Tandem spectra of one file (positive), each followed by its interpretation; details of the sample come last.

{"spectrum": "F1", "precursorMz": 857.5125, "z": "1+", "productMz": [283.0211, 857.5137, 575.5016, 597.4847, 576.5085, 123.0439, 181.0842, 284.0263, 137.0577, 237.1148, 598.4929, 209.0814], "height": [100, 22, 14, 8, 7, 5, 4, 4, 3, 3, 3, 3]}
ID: C43H79NaO13P+; most likely C43H79O13P as [M+Na]+. No structure assigned. Class: Glycerophospholipids. It comes off at 549 s.

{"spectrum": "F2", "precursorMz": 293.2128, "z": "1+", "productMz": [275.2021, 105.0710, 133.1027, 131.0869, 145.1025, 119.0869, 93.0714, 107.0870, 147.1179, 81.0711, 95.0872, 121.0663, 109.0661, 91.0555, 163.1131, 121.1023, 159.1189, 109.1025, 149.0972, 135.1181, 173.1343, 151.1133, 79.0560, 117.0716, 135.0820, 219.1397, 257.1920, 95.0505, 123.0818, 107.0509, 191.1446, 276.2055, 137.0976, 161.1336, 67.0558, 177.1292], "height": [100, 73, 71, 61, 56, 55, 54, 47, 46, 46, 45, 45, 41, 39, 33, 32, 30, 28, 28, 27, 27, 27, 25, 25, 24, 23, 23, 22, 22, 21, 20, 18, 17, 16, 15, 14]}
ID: Main product ions: 275.2021 C18H27O2+, 133.1027 C10H13+, 131.0869 C10H11+, 105.0710 C8H9+. C18H29O3+; most likely C18H28O3 as [M+H]+. No structure assigned. It comes off at 390 s.
Candidates for C18H28O3 [M+H]+, with the chance of each: 10-OPDA, CCC=CCC1C=CC(=O)C1CCCCCCCC(=O)O, p=0.11; 8-[3-oxo-2-[(E)-pent-2-enyl]cyclopenten-1-yl]octanoic acid, CCC=CCC1=C(CCCCCCCC(=O)O)CCC1=O, p=0.11; other, p=0.78

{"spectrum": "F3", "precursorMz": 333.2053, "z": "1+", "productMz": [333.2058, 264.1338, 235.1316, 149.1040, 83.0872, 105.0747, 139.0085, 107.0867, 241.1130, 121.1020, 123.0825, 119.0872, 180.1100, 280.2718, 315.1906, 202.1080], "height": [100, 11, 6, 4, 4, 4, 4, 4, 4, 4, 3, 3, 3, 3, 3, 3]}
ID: Composition C18H30NaO4+; not identified further. This ion alone may not settle the call. It comes off at 357 s.

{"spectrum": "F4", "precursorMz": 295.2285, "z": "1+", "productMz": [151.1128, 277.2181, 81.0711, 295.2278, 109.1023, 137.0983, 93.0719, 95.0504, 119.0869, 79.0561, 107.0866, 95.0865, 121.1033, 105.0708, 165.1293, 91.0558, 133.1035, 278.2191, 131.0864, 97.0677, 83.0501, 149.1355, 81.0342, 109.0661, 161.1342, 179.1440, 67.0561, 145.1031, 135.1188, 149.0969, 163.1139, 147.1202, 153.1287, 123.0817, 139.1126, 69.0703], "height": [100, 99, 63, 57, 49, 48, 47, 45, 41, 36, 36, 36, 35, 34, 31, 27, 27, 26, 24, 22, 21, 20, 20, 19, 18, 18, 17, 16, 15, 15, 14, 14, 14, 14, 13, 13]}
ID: Fragments: 277.2181 C18H29O2+, 151.1128 C10H15O+. Composition C18H31O3+; not identified further. It comes off at 375 s.

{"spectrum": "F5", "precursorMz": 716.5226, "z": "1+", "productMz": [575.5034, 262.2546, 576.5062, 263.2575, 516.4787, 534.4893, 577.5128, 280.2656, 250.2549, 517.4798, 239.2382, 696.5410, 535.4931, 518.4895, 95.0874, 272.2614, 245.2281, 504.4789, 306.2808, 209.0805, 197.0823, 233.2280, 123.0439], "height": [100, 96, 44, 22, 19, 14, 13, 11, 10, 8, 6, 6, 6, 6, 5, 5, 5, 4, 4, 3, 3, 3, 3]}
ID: Fragments: 280.2656 C18H34NO+, 272.2614 C16H34NO2+, 262.2546 C18H32N+, 250.2549 C17H32N+, 239.2382 C16H31O+, 95.0874 C7H11+. Fragments are those of a phosphatidylethanolamine. Mass fits PE 34:2, C39H74NO8P, as [M+H]+. Sum composition; the individual chains are not resolved. It comes off at 588 s.

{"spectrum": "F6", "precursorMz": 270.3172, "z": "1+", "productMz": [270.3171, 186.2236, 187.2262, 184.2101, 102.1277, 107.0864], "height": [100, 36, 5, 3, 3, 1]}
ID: Assigned ions: 186.2236 C12H28N+, 184.2101 C12H26N+, 102.1277 C6H16N+. Composition C18H40N+; not identified further. Class: Organonitrogen compounds. It comes off at 402 s.

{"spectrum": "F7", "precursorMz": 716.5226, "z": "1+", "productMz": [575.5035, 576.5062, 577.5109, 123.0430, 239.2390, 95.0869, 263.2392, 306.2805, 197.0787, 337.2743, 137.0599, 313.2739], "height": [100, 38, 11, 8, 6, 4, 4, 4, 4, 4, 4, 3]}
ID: Peaks explained: 263.2392 C18H31O+, 239.2390 C16H31O+, 95.0869 C7H11+. [M+H]+ of PE 34:2, C39H74NO8P (rule-based lipid annotation). It comes off at 583 s.

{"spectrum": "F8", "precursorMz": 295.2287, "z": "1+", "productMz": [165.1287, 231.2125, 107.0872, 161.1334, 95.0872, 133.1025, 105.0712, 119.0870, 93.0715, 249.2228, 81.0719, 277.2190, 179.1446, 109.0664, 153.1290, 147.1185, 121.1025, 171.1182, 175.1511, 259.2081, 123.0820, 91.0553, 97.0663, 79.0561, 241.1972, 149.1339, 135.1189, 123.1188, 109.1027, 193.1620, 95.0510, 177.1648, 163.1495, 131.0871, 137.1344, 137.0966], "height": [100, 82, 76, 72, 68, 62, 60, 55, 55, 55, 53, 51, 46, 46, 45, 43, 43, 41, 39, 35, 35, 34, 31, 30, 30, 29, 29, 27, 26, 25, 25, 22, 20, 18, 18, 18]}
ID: Composition C18H31O3+; not identified further. It comes off at 415 s.
Candidates for C18H30O3 [M+H]+, with the chance of each: 8-[(1R,5R)-4-oxo-5-pentylcyclopent-2-en-1-yl]octanoic acid, CCCCCC1C(=O)C=CC1CCCCCCCC(=O)O, p=0.06; 8-((1R,5S)-2-oxo-5-pentylcyclopent-3-en-1-yl)octanoic acid, CCCCCC1C=CC(=O)C1CCCCCCCC(=O)O, p=0.06; other, p=0.88

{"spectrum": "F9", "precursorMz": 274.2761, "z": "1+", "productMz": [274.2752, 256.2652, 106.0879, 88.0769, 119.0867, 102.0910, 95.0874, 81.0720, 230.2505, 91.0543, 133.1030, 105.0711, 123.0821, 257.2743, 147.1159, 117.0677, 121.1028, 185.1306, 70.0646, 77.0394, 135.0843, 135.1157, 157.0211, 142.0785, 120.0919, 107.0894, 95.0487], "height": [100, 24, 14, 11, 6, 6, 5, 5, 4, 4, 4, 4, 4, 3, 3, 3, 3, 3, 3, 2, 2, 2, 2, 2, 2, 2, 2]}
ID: Fragment formulas: 256.2652 C16H34NO+, 230.2505 C14H32NO+, 95.0874 C7H11+, 81.0720 C6H9+. Composition C16H36NO2+; not identified further. It comes off at 350 s.

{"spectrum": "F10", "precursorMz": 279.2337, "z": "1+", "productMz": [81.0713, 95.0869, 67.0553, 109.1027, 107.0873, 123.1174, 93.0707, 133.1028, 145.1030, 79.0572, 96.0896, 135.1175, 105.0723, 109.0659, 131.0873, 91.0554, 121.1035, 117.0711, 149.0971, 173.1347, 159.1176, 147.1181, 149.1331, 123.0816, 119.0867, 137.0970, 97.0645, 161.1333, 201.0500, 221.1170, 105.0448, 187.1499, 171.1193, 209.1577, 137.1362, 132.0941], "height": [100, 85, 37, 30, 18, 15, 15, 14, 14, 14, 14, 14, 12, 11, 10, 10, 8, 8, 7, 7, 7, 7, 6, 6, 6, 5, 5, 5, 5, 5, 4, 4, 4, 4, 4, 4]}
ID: Assigned ions: 95.0869 C7H11+, 81.0713 C6H9+, 67.0553 C5H7+. C18H30O2, seen as [M+H]+: FA 18:3. It comes off at 419 s.

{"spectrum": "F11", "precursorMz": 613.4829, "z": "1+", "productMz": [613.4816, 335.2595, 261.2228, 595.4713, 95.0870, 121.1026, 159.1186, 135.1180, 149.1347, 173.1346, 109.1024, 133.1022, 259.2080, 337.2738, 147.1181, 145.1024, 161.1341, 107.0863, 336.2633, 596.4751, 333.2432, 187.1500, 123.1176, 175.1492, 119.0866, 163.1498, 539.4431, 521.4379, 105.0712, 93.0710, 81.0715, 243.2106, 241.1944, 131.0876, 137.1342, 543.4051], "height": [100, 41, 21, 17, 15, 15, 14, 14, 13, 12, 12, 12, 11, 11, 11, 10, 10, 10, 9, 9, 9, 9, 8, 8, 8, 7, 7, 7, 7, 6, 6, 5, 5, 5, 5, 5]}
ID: Fragment formulas: 335.2595 C21H35O3+, 261.2228 C18H29O+, 159.1186 C12H15+, 135.1180 C10H15+, 121.1026 C9H13+, 95.0870 C7H11+. C39H65O5+; most likely C39H64O5 as [M+H]+. No structure assigned. Class: Glycerolipids. It comes off at 601 s.

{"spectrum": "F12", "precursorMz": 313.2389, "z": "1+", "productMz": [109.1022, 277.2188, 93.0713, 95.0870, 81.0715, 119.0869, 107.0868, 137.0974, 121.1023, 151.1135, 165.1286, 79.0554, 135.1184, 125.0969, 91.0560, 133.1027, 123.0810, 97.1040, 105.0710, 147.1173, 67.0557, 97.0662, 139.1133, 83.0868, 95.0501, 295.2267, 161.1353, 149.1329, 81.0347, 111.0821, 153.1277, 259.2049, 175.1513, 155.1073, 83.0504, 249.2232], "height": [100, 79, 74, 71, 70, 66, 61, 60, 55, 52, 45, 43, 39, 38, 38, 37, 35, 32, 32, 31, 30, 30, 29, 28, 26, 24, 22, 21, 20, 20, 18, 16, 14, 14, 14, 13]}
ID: Fragments: 277.2188 C18H29O2+, 109.1022 C8H13+, 93.0713 C7H9+. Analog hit: FA 18:2;O3 | [M+H-H2O]+ | delta +2.0157 | +H2. Ion formula C18H33O4+. Suggests two more hydrogens (a reduced form). Treat the relationship as a lead only. It comes off at 398 s.

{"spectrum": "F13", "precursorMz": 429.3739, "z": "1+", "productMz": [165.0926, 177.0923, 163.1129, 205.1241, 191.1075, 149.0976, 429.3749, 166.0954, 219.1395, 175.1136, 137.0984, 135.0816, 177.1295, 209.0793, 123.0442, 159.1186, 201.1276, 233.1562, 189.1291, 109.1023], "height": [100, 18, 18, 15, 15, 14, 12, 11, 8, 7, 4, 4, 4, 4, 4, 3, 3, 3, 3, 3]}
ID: Assigned ions: 205.1241 C13H17O2+, 191.1075 C12H15O2+, 177.0923 C11H13O2+, 165.0926 C10H13O2+, 163.1129 C11H15O+, 149.0976 C10H13O+. Composition C29H49O2+; not identified further. Class: Prenol lipids. It comes off at 624 s.
Candidates, with the chance of each: Cc1c(C)c2c(c(C)c1O)C=CC(C)(CCCC(C)CCCC(C)CCCC(C)C)O2 as [M+H]+, p=0.12; Tocopherylquinone, CC1=C(C)C(=O)C(CCC(C)(O)CCCC(C)CCCC(C)CCCC(C)C)=C(C)C1=O as [M+H-H2O]+, p=0.09; Cc1c(C)c2c(c(C)c1O)CCC(C)(CCCC(C)CCCC(C)CCCC(C)(C)O)O2 as [M+H-H2O]+, p=0.04; 13-hydroxy-alpha-tocopherol, Cc1c(C)c2c(c(C)c1O)CCC(C)(CCCC(C)CCCC(C)CCCC(C)CO)O2 as [M+H-H2O]+, p=0.03; other, p=0.72

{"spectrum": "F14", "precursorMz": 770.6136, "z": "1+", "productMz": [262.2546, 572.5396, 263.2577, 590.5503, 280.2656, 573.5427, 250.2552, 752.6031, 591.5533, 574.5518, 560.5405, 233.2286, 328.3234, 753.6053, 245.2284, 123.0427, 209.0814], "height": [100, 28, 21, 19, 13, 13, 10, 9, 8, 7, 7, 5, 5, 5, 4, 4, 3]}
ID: Peaks explained: 280.2656 C18H34NO+, 262.2546 C18H32N+. Lipid HexCer 38:2;O3 (C44H83NO9, [M+H]+); chains and positions are not fixed. It comes off at 651 s.

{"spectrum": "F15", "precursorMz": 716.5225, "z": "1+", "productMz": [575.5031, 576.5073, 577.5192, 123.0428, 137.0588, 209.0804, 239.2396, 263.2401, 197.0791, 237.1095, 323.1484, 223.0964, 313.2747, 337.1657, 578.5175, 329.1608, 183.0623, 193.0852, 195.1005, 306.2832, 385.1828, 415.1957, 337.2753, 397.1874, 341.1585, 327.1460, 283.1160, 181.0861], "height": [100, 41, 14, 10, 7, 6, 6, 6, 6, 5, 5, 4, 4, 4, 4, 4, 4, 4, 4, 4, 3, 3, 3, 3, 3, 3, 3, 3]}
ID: Main product ions: 263.2401 C18H31O+, 239.2396 C16H31O+, 223.0964 C12H15O4+. [M+H]+ of PE 34:2, C39H74NO8P (rule-based lipid annotation). It comes off at 582 s.

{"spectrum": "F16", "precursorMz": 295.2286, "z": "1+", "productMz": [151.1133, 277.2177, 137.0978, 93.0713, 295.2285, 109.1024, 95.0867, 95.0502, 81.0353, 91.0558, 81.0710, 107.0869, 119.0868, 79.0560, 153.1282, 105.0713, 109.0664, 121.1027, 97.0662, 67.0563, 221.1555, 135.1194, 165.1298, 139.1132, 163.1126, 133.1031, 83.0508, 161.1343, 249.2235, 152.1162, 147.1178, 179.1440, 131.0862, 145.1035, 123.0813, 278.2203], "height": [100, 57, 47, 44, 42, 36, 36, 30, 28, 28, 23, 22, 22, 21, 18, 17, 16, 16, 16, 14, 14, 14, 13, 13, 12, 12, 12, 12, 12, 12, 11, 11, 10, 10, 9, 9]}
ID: Fragment formulas: 277.2177 C18H29O2+, 151.1133 C10H15O+, 137.0978 C9H13O+, 109.1024 C8H13+, 95.0867 C7H11+, 93.0713 C7H9+. Composition C18H31O3+; not identified further. It comes off at 374 s.

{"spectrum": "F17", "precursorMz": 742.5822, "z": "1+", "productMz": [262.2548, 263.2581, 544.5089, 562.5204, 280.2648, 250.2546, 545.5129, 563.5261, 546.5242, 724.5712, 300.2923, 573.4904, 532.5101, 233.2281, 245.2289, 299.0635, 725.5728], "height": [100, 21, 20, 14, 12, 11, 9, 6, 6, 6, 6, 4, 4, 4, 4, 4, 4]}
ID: Fragments: 562.5204 C36H68NO3+, 544.5089 C36H66NO2+, 280.2648 C18H34NO+, 262.2548 C18H32N+. C42H80NO9+; most likely C42H79NO9 as [M+H]+. No structure assigned. Class: Sphingolipids. It comes off at 621 s.

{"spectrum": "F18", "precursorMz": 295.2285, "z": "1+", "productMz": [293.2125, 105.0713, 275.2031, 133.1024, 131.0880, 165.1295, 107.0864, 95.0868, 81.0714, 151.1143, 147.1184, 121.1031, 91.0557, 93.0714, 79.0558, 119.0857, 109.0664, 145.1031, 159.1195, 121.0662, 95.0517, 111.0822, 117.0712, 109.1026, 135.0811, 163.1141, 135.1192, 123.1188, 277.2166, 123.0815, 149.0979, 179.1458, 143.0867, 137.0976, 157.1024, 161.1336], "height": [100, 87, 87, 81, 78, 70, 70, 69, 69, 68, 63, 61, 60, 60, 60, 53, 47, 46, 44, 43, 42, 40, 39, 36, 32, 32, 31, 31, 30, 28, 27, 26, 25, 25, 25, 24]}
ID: Fragments: 165.1295 C11H17O+, 133.1024 C10H13+, 131.0880 C10H11+, 105.0713 C8H9+. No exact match. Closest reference: FA 18:2;O3 ([M+H-H2O]+ 311.2217), shifted by -15.9949 (-O). That gives C18H31O3+. Treat the relationship as a lead only. It comes off at 393 s.

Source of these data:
Source: Zea mays
Acquired on: maXis
Preparation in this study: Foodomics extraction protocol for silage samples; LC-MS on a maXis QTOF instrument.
Material: corn silage
Treatment: before ensiling
Project: Corn silage samples 2017-2018
Tags: silage, fermented
Accession: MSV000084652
